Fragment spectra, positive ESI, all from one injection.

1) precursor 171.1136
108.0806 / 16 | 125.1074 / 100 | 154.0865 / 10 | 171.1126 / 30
Ion C8H15N2O2+, likely [M+H]+ of C8H14N2O2; structure open. Class: Carboxylic acids and derivatives. (p = 0.90). Retention time: 13.6 min.
Peak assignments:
108.0806 C7H10N+ loss of CH5NO2
125.1074 C7H13N2+ loss of CH2O2
154.0865 C8H12NO2+ loss of NH3
171.1126 C8H15N2O2+ precursor

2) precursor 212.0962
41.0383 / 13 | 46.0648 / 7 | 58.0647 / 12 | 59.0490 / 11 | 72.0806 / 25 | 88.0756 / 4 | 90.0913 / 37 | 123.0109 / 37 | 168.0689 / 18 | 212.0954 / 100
The ion is C7H18NO4S+. Class: Organic sulfonic acids and derivatives. (p = 1.00). Retention time: 13.8 min.
Peak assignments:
41.0383 C3H5+
46.0648 C2H8N+
58.0647 C3H8N+
59.0490 C3H7O+
72.0806 C4H10N+
88.0756 C4H10NO+
90.0913 C4H12NO+
123.0109 C3H7O3S+ loss of C4H11NO
168.0689 C5H14NO3S+ loss of C2H4O
212.0954 C7H18NO4S+ precursor

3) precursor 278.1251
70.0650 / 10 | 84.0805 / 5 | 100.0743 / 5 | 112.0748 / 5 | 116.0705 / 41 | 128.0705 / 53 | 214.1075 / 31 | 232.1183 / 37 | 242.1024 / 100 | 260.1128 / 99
Ion C11H20NO7+, likely [M+H]+ of C11H19NO7; structure open. Class: Carboxylic acids and derivatives. (p = 0.96). Retention time: 14.0 min.
Peak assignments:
70.0650 C4H8N+
84.0805 C5H10N+
112.0748 C6H10NO+
116.0705 C5H10NO2+
128.0705 C6H10NO2+
214.1075 C10H16NO4+ loss of CH2O2 + H2O
232.1183 C10H18NO5+ loss of CH2O2
242.1024 C11H16NO5+ loss of 2 H2O
260.1128 C11H18NO6+ loss of H2O
Structure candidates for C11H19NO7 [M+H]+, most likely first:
0.27 N-(1-Deoxy-1-fructosyl)proline, O=C(O)C1CCCN1CC1(O)OC(CO)C(O)C1O
0.16 O=C(O)C1CCCN1CC1(O)OCC(O)C(O)C1O
0.04 O=C(OCC1OC(O)C(O)C(O)C1O)C1CCCN1
0.04 O=CC(O)C(O)C(O)C(O)CN1CCCC1C(=O)O (in silico)
0.49 something else

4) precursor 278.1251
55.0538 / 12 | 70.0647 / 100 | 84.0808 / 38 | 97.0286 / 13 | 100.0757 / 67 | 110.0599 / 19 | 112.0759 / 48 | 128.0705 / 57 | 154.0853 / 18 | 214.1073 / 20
Ion C11H20NO7+, likely [M+H]+ of C11H19NO7; structure open. Class: Carboxylic acids and derivatives. (p = 0.98). Retention time: 14.0 min.
Peak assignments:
55.0538 C4H7+
70.0647 C4H8N+
84.0808 C5H10N+
97.0286 C5H5O2+
100.0757 C5H10NO+
110.0599 C6H8NO+
112.0759 C6H10NO+
128.0705 C6H10NO2+
154.0853 C8H12NO2+
214.1073 C10H16NO4+ loss of CH2O2 + H2O
Structure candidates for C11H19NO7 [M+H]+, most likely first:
0.18 O=C(CN1CCCC1C(=O)O)C(O)C(O)C(O)CO
0.13 O=C(O)C1CCCN1CC1(O)OCC(O)C(O)C1O
0.08 N-(1-Deoxy-1-fructosyl)proline, O=C(O)C1CCCN1CC1(O)OC(CO)C(O)C1O
0.03 O=C(O)C1CCCN1C1C(O)OC(CO)C(O)C1O
0.58 something else

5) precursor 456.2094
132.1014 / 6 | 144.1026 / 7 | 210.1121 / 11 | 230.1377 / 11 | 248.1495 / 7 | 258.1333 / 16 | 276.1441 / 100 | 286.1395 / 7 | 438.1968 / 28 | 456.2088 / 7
Ion C18H34NO12+, likely [M+H]+ of C18H33NO12; structure open. (p = 0.95). Retention time: 13.7 min.
Peak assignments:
132.1014 C6H14NO2+
210.1121 C11H16NO3+
230.1377 C11H20NO4+
248.1495 C11H22NO5+
258.1333 C12H20NO5+
276.1441 C12H22NO6+
438.1968 C18H32NO11+ loss of H2O
456.2088 C18H34NO12+ precursor
Structure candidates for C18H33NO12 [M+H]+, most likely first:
0.23 CC(C)CC(NCC1(O)OCC(O)C(OC2OC(CO)C(O)C(O)C2O)C1O)C(=O)O
0.13 CC(C)CC(NCC1(O)OC(CO)C(OC2OC(CO)C(O)C(O)C2O)C1O)C(=O)O
0.64 something else

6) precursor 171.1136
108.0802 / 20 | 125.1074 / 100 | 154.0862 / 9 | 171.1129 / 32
Ion C8H15N2O2+, likely [M+H]+ of C8H14N2O2; structure open. Class: Carboxylic acids and derivatives. (p = 0.90). Retention time: 14.2 min.
Peak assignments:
108.0802 C7H10N+ loss of CH5NO2
125.1074 C7H13N2+ loss of CH2O2
154.0862 C8H12NO2+ loss of NH3
171.1129 C8H15N2O2+ precursor

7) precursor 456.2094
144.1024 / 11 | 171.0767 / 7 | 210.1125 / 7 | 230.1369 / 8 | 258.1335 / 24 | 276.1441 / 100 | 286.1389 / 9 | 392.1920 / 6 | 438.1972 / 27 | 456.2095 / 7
Ion C18H34NO12+, likely [M+H]+ of C18H33NO12; structure open. (p = 0.93). Retention time: 13.7 min.
Peak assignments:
144.1024 C7H14NO2+
210.1125 C11H16NO3+
258.1335 C12H20NO5+
276.1441 C12H22NO6+
392.1920 C17H30NO9+ loss of CH2O2 + H2O
438.1972 C18H32NO11+ loss of H2O
456.2095 C18H34NO12+ precursor
Structure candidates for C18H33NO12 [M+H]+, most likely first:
0.30 CC(C)CC(NCC1(O)OCC(O)C(OC2OC(CO)C(O)C(O)C2O)C1O)C(=O)O
0.20 CC(C)CC(NCC1(O)OC(CO)C(OC2OC(CO)C(O)C(O)C2O)C1O)C(=O)O
0.50 something else

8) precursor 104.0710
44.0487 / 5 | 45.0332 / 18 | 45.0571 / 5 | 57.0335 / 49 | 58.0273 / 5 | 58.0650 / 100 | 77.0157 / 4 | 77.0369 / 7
Ion C4H10NO2+, likely [M+H]+ of C4H9NO2; structure open. (p = 0.92). Retention time: 13.6 min.
Peak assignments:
44.0487 C2H6N+ loss of C2H4O2
45.0332 C2H5O+ loss of C2H5NO
57.0335 C3H5O+ loss of CH5NO
58.0650 C3H8N+ loss of CH2O2
Structure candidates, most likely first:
0.10 3-aminoisobutanoic acid, CC(CN)C(=O)O as [M+H]+
0.06 carboxy(trimethyl)azanium, C[N+](C)(C)C(=O)O as [M]+
0.04 gamma-Aminobutyric acid, NCCCC(=O)O as [M+H]+
0.80 something else

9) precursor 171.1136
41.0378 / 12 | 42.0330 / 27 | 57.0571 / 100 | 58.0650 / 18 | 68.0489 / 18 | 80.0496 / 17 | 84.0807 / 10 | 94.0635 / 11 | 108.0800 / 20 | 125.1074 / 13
Ion C8H15N2O2+, likely [M+H]+ of C8H14N2O2; structure open. (p = 0.96). Retention time: 13.6 min.
Peak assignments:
41.0378 C3H5+
42.0330 C2H4N+
58.0650 C3H8N+
68.0489 C4H6N+
80.0496 C5H6N+ loss of C3H9NO2
84.0807 C5H10N+ loss of C3H5NO2
108.0800 C7H10N+ loss of CH5NO2
125.1074 C7H13N2+ loss of CH2O2

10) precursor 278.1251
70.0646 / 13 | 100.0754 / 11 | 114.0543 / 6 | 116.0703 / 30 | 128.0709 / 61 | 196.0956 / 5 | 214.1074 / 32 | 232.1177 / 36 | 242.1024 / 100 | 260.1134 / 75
Ion C11H20NO7+, likely [M+H]+ of C11H19NO7; structure open. Class: Carboxylic acids and derivatives. (p = 0.96). Retention time: 14.0 min.
Peak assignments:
70.0646 C4H8N+
100.0754 C5H10NO+
114.0543 C5H8NO2+
116.0703 C5H10NO2+
128.0709 C6H10NO2+
196.0956 C10H14NO3+ loss of CH6O4
214.1074 C10H16NO4+ loss of CH2O2 + H2O
232.1177 C10H18NO5+ loss of CH2O2
242.1024 C11H16NO5+ loss of 2 H2O
Structure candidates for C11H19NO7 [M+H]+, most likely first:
0.27 N-(1-Deoxy-1-fructosyl)proline, O=C(O)C1CCCN1CC1(O)OC(CO)C(O)C1O
0.16 O=C(O)C1CCCN1CC1(O)OCC(O)C(O)C1O
0.04 O=C(OCC1OC(O)C(O)C(O)C1O)C1CCCN1
0.04 O=CC(O)C(O)C(O)C(O)CN1CCCC1C(=O)O (in silico)
0.49 something else

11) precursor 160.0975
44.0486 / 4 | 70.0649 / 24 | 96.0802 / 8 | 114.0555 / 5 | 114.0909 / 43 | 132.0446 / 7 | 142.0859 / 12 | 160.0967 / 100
Ion C7H14NO3+, likely [M+H]+ of C7H13NO3; structure open. (p = 0.94). Retention time: 13.5 min.
Peak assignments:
44.0486 C2H6N+
70.0649 C4H8N+ loss of C3H6O3
96.0802 C6H10N+ loss of CH2O2 + H2O
114.0555 C5H8NO2+ loss of C2H6O
114.0909 C6H12NO+ loss of CH2O2
142.0859 C7H12NO2+ loss of H2O
160.0967 C7H14NO3+ precursor
Structure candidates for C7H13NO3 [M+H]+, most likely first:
0.10 Medicanine, O=C(O)C1CCN1CCCO
0.90 something else

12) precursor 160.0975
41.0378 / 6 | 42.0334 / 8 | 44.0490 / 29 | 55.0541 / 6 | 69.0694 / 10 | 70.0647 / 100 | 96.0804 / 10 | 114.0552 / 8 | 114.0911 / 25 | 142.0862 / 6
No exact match. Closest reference: N,N-Bis(2-hydroxyethyl)formamide, O=CN(CCO)CCO ([M+H]+ 134.0812), shifted by +26.0157 (+C2H2). So [M+H]+ of C7H13NO3. The formula is firmer than the structure. Retention time: 13.5 min.
Peak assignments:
41.0378 C3H5+
42.0334 C2H4N+
44.0490 C2H6N+
69.0694 C5H9+ loss of C2H5NO3
70.0647 C4H8N+ loss of C3H6O3
96.0804 C6H10N+ loss of CH2O2 + H2O
114.0911 C6H12NO+ loss of CH2O2
142.0862 C7H12NO2+ loss of H2O

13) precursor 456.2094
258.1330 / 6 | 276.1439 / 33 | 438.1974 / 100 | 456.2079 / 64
Ion C18H34NO12+, likely [M+H]+ of C18H33NO12; structure open. (p = 0.95). Retention time: 13.7 min.
Peak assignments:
258.1330 C12H20NO5+
276.1439 C12H22NO6+
438.1974 C18H32NO11+ loss of H2O
456.2079 C18H34NO12+ precursor
Structure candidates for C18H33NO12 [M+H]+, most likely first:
0.30 CC(C)CC(NCC1(O)OCC(O)C(OC2OC(CO)C(O)C(O)C2O)C1O)C(=O)O
0.20 CC(C)CC(NCC1(O)OC(CO)C(OC2OC(CO)C(O)C(O)C2O)C1O)C(=O)O
0.50 something else

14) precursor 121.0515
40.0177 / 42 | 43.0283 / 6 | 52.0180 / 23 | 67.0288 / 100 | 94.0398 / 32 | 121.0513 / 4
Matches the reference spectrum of Purine. Formula C5H4N4, ion [M+H]+, structure c1ncnc2[nH]cnc12. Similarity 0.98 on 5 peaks. Retention time: 13.9 min.
Peak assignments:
40.0177 C2H2N+ loss of C3H3N3
52.0180 C3H2N+ loss of C2H3N3
67.0288 C3H3N2+ loss of C2H2N2
94.0398 C4H4N3+ loss of HCN
121.0513 C5H5N4+ precursor

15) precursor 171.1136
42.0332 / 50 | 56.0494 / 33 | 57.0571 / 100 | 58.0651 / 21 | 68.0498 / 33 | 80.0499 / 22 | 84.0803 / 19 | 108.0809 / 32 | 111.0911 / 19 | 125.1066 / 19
The ion is C8H15N2O2+. (p = 0.99). Retention time: 14.1 min.
Peak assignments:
42.0332 C2H4N+
56.0494 C3H6N+
58.0651 C3H8N+
68.0498 C4H6N+
80.0499 C5H6N+ loss of C3H9NO2
84.0803 C5H10N+ loss of C3H5NO2
108.0809 C7H10N+ loss of CH5NO2
111.0911 C6H11N2+ loss of C2H4O2
125.1066 C7H13N2+ loss of CH2O2

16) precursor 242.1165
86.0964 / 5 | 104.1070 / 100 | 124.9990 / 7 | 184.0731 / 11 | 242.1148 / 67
The ion is C8H21NO5P+. (p = 0.95). Retention time: 13.9 min.
Peak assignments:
86.0964 C5H12N+
104.1070 C5H14NO+
124.9990 C2H6O4P+
184.0731 C5H15NO4P+ loss of C3H6O
242.1148 C8H21NO5P+ precursor
Structure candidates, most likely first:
0.17 C[N+](C)(C)CCOP(=O)(O)OCCCO as [M+H]+
0.10 CC(O)COP(=O)([O-])OCC[N+](C)(C)C as [M+H]+ (in silico)
0.05 CC(CO)OP(=O)([O-])OCC[N+](C)(C)C as [M+H]+ (in silico)
0.68 something else

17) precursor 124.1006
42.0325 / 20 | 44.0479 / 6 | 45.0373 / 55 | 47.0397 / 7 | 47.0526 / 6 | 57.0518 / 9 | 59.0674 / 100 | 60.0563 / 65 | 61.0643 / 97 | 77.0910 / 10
Unknown. Retention time: 13.9 min.

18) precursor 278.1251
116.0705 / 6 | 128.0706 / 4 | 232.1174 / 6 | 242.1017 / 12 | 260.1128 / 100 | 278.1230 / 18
Ion C11H20NO7+, likely [M+H]+ of C11H19NO7; structure open. Class: Carboxylic acids and derivatives. (p = 0.99). Retention time: 14.0 min.
Peak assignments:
116.0705 C5H10NO2+
128.0706 C6H10NO2+
232.1174 C10H18NO5+ loss of CH2O2
242.1017 C11H16NO5+ loss of 2 H2O
260.1128 C11H18NO6+ loss of H2O
278.1230 C11H20NO7+ precursor
Structure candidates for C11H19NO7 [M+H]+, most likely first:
0.27 N-(1-Deoxy-1-fructosyl)proline, O=C(O)C1CCCN1CC1(O)OC(CO)C(O)C1O
0.16 O=C(O)C1CCCN1CC1(O)OCC(O)C(O)C1O
0.04 O=C(OCC1OC(O)C(O)C(O)C1O)C1CCCN1
0.04 O=CC(O)C(O)C(O)C(O)CN1CCCC1C(=O)O (in silico)
0.49 something else

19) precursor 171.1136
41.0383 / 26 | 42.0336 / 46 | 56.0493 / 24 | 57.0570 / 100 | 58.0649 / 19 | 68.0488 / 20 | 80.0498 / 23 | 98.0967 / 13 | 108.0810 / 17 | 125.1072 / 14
Ion C8H15N2O2+, likely [M+H]+ of C8H14N2O2; structure open. (p = 0.96). Retention time: 14.2 min.
Peak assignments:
41.0383 C3H5+
42.0336 C2H4N+
56.0493 C3H6N+
58.0649 C3H8N+
68.0488 C4H6N+
80.0498 C5H6N+ loss of C3H9NO2
98.0967 C6H12N+ loss of C2H3NO2
108.0810 C7H10N+ loss of CH5NO2
125.1072 C7H13N2+ loss of CH2O2

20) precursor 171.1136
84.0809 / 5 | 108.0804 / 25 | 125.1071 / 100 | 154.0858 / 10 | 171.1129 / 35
Ion C8H15N2O2+, likely [M+H]+ of C8H14N2O2; structure open. Class: Carboxylic acids and derivatives. (p = 0.90). Retention time: 14.1 min.
Peak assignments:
84.0809 C5H10N+ loss of C3H5NO2
108.0804 C7H10N+ loss of CH5NO2
125.1071 C7H13N2+ loss of CH2O2
154.0858 C8H12NO2+ loss of NH3
171.1129 C8H15N2O2+ precursor

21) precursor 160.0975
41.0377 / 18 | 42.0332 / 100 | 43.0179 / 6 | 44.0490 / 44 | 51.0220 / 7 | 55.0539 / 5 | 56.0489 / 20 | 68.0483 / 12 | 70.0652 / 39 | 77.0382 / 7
Ion C7H14NO3+, likely [M+H]+ of C7H13NO3; structure open. (p = 0.99). Retention time: 13.5 min.
Peak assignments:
41.0377 C3H5+
42.0332 C2H4N+
43.0179 C2H3O+
44.0490 C2H6N+
51.0220 C4H3+
55.0539 C4H7+
56.0489 C3H6N+
68.0483 C4H6N+ loss of C3H8O3
70.0652 C4H8N+ loss of C3H6O3
77.0382 C6H5+ loss of CH9NO3
Structure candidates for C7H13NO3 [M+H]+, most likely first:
0.21 2-(cyclopropylamino)-3-hydroxybutanoic acid, CC(O)C(NC1CC1)C(=O)O
0.16 3-hydroxy-2-(prop-2-enylamino)butanoic acid, C=CCNC(C(=O)O)C(C)O
0.63 something else

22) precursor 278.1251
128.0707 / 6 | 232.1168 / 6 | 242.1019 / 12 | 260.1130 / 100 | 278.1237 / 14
Ion C11H20NO7+, likely [M+H]+ of C11H19NO7; structure open. (p = 0.99). Retention time: 14.0 min.
Peak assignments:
128.0707 C6H10NO2+
232.1168 C10H18NO5+ loss of CH2O2
242.1019 C11H16NO5+ loss of 2 H2O
260.1130 C11H18NO6+ loss of H2O
278.1237 C11H20NO7+ precursor
Structure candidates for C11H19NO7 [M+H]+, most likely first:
0.27 N-(1-Deoxy-1-fructosyl)proline, O=C(O)C1CCCN1CC1(O)OC(CO)C(O)C1O
0.16 O=C(O)C1CCCN1CC1(O)OCC(O)C(O)C1O
0.04 O=C(OCC1OC(O)C(O)C(O)C1O)C1CCCN1
0.04 O=CC(O)C(O)C(O)C(O)CN1CCCC1C(=O)O (in silico)
0.49 something else

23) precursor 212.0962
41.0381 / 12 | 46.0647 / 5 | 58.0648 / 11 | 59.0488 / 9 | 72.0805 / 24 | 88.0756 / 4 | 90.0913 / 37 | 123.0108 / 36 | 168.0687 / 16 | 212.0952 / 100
The ion is C7H18NO4S+. (p = 1.00). Retention time: 13.7 min.
Peak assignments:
41.0381 C3H5+
46.0647 C2H8N+
58.0648 C3H8N+
59.0488 C3H7O+
72.0805 C4H10N+
88.0756 C4H10NO+
90.0913 C4H12NO+
123.0108 C3H7O3S+ loss of C4H11NO
168.0687 C5H14NO3S+ loss of C2H4O
212.0952 C7H18NO4S+ precursor

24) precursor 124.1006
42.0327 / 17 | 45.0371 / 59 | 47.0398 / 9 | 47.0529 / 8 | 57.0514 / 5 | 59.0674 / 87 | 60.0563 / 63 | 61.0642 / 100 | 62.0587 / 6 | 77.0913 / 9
No confident match or formula. Retention time: 13.8 min.

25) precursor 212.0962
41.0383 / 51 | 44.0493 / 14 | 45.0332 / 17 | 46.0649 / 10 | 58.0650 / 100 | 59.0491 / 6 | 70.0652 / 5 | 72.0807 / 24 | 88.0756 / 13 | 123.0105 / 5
The ion is C7H18NO4S+. Class: Organic sulfonic acids and derivatives. (p = 0.98). Retention time: 13.8 min.
Peak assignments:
41.0383 C3H5+
44.0493 C2H6N+
45.0332 C2H5O+
46.0649 C2H8N+
58.0650 C3H8N+
59.0491 C3H7O+
70.0652 C4H8N+
72.0807 C4H10N+
88.0756 C4H10NO+
123.0105 C3H7O3S+ loss of C4H11NO

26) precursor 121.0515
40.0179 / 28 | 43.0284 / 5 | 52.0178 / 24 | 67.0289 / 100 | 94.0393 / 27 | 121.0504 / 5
Putatively Purine (C5H4N4, [M+H]+): c1ncc2nc[nH]c2n1 Isomers are not excluded. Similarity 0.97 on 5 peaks. Retention time: 13.9 min.
Peak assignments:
40.0179 C2H2N+ loss of C3H3N3
52.0178 C3H2N+ loss of C2H3N3
67.0289 C3H3N2+ loss of C2H2N2
94.0393 C4H4N3+ loss of HCN
121.0504 C5H5N4+ precursor

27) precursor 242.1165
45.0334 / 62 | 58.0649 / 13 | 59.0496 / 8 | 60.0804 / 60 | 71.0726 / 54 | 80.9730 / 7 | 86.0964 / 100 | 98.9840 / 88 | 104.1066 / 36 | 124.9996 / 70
The ion is C8H21NO5P+. (p = 0.99). Retention time: 14.0 min.
Peak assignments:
45.0334 C2H5O+
58.0649 C3H8N+
59.0496 C3H7O+
60.0804 C3H10N+
80.9730 H2O3P+
86.0964 C5H12N+
98.9840 H4O4P+
104.1066 C5H14NO+
124.9996 C2H6O4P+
Structure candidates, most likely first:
0.19 C[N+](C)(C)CCOP(=O)(O)OCCCO as [M]+
0.09 CC(O)COP(=O)([O-])OCC[N+](C)(C)C as [M]+ (in silico)
0.72 something else

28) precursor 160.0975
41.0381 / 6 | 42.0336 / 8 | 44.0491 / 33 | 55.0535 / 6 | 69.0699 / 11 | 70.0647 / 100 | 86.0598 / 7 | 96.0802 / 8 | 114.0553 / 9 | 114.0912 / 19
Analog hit: N,N-Bis(2-hydroxyethyl)formamide | O=CN(CCO)CCO | [M+H]+ | delta +26.0157 | +C2H2. So [M+H]+ of C7H13NO3. Treat the relationship as a lead only. Retention time: 13.5 min.
Peak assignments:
41.0381 C3H5+
42.0336 C2H4N+
44.0491 C2H6N+
69.0699 C5H9+ loss of C2H5NO3
70.0647 C4H8N+ loss of C3H6O3
86.0598 C4H8NO+ loss of C3H6O2
96.0802 C6H10N+ loss of CH2O2 + H2O
114.0912 C6H12NO+ loss of CH2O2

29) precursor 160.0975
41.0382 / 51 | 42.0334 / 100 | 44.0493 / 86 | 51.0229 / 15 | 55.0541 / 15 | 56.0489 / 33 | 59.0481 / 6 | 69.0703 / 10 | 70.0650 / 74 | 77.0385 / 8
Ion C7H14NO3+, likely [M+H]+ of C7H13NO3; structure open. (p = 0.99). Retention time: 13.5 min.
Peak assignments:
41.0382 C3H5+
42.0334 C2H4N+
44.0493 C2H6N+
51.0229 C4H3+
55.0541 C4H7+
56.0489 C3H6N+
59.0481 C3H7O+
69.0703 C5H9+ loss of C2H5NO3
70.0650 C4H8N+ loss of C3H6O3
77.0385 C6H5+ loss of CH9NO3
Structure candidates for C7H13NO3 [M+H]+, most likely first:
0.21 2-(cyclopropylamino)-3-hydroxybutanoic acid, CC(O)C(NC1CC1)C(=O)O
0.16 3-hydroxy-2-(prop-2-enylamino)butanoic acid, C=CCNC(C(=O)O)C(C)O
0.63 something else

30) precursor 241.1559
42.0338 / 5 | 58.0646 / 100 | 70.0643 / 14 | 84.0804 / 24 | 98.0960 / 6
The ion is C12H21N2O3+. Class: Carboxylic acids and derivatives. (p = 1.00). Retention time: 14.2 min.
Peak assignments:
42.0338 C2H4N+
58.0646 C3H8N+
70.0643 C4H8N+
84.0804 C5H10N+
98.0960 C6H12N+
Structure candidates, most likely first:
0.30 N,N-dimethyl-prolyl-proline, C[N+]1(C)CCCC1C(=O)N1CCCC1C(=O)O as [M]+
0.03 CN(C)CCC=CC(=O)N1CCCC1C(=O)O as [M+H]+ (in silico)
0.67 something else

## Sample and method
Organism: Mus musculus
Instrument: Agilent 6545 series quadrupole
Preparation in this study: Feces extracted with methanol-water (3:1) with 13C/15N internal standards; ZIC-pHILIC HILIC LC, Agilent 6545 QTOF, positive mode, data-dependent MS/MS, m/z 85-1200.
Material: feces
Time: day 9
Strain: C57BL/6
Mouse group: B
Study: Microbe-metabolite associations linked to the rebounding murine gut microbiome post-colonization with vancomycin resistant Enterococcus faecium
